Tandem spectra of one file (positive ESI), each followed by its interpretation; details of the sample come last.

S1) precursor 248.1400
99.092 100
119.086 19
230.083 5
Assigned ions: 119.086 C9H11+, 99.092 C5H11N2+. Ion C13H18N3O2+; neutral C13H17N3O2, RDBE 7; structure open. RT = 570 s

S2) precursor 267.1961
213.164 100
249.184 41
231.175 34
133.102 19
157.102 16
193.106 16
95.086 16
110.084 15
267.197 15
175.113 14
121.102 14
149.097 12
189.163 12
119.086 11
Fragment formulas: 231.175 C16H23O+, 213.164 C16H21+, 133.102 C10H13+, 95.086 C7H11+. C16H27O3+; most likely C16H26O3 as [M+H]+. No structure assigned. RT = 849 s

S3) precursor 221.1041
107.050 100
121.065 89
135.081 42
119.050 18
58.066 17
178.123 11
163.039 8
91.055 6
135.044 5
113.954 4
Fragment formulas: 121.065 C8H9O+, 119.050 C8H7O+, 107.050 C7H7O+, 58.066 C3H8N+. Precursor ion composition C10H13N4O2+; no structure assigned. RT = 687 s

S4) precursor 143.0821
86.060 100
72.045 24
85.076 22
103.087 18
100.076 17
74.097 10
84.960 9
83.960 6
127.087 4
Peaks explained: 100.076 C5H10NO+, 86.060 C4H8NO+, 85.076 C4H9N2+, 72.045 C3H6NO+. Ion formula C6H11N2O2+; adduct and structure open. RT = 259 s

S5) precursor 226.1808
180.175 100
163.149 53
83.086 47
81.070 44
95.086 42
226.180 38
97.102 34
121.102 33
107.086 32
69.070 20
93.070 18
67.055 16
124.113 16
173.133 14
Peaks explained: 180.175 C12H22N+, 163.149 C12H19+. Ion formula C13H24NO2+; adduct and structure open. RT = 797 s.
Structure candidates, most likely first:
13-amino-13-oxotridecanoic acid, NC(=O)CCCCCCCCCCCC(=O)O as [M+H-H2O]+ (in silico): 0.09
azacyclotetradecane-2,14-dione, O=C1CCCCCCCCCCCC(=O)N1 as [M+H]+: 0.03
12-(methylamino)-12-oxododecanoic acid, CNC(=O)CCCCCCCCCCC(=O)O as [M+H-H2O]+: 0.03
other: 0.85

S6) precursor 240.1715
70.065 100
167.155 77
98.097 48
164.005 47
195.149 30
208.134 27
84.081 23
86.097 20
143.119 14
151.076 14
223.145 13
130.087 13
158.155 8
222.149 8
Fragment formulas: 195.149 C11H19N2O+, 167.155 C10H19N2+, 98.097 C6H12N+, 70.065 C4H8N+. Ion formula C12H22N3O2+; adduct and structure open. RT = 620 s

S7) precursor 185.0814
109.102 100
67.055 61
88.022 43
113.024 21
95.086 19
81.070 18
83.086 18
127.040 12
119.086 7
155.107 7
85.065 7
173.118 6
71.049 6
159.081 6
Peaks explained: 127.040 C6H7O3+, 113.024 C5H5O3+, 95.086 C7H11+, 83.086 C6H11+, 81.070 C6H9+, 67.055 C5H7+. Ion formula C9H13O4+; adduct and structure open. RT = 1037 s

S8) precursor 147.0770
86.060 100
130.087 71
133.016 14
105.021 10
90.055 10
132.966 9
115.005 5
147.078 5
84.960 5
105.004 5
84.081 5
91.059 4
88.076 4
Main product ions: 90.055 C3H8NO2+, 86.060 C4H8NO+. C5H11N2O3+; most likely C5H10N2O3 as [M+H]+. No structure assigned. RT = 196 s

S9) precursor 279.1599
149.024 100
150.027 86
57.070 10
Main product ions: 149.024 C8H5O3+, 57.070 C4H9+. C16H23O4+; most likely C16H22O4 as [M+H]+. No structure assigned. Likely class: Benzene and substituted derivatives. RT = 258 s.
Structure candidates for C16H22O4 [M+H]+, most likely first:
Dibutyl phthalate, CCCCOC(=O)c1ccccc1C(=O)OCCCC: 0.30
Diisobutyl phthalate, CC(C)COC(=O)c1ccccc1C(=O)OCC(C)C: 0.14
other: 0.56

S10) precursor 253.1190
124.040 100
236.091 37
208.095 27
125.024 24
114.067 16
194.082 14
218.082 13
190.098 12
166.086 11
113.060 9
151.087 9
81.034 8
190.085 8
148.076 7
Fragments: 218.082 C12H12NO3+, 194.082 C10H12NO3+, 166.086 C9H12NO2+, 125.024 C6H5O3+, 124.040 C6H6NO2+, 113.060 C6H9O2+. Ion formula C12H17N2O4+; adduct and structure open. RT = 197 s

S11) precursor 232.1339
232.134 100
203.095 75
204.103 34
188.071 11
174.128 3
Losses: C2H4 (ethylene) to 204.103. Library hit: 7-Diethylamino-4-methylcoumarin; C14H17NO2; [M+H]+; c1(C)cc(=O)oc2cc(N(CC)CC)ccc12. RT = 940 s

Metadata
Acquired on: Q Exactive
Preparation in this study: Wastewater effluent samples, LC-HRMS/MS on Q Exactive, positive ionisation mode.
Material: wastewater effluent
Method: positive mode LC-MS/MS Q Exactive
Project: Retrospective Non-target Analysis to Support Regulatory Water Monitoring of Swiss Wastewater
Keywords: wastewater, wastewater effluent
Accession: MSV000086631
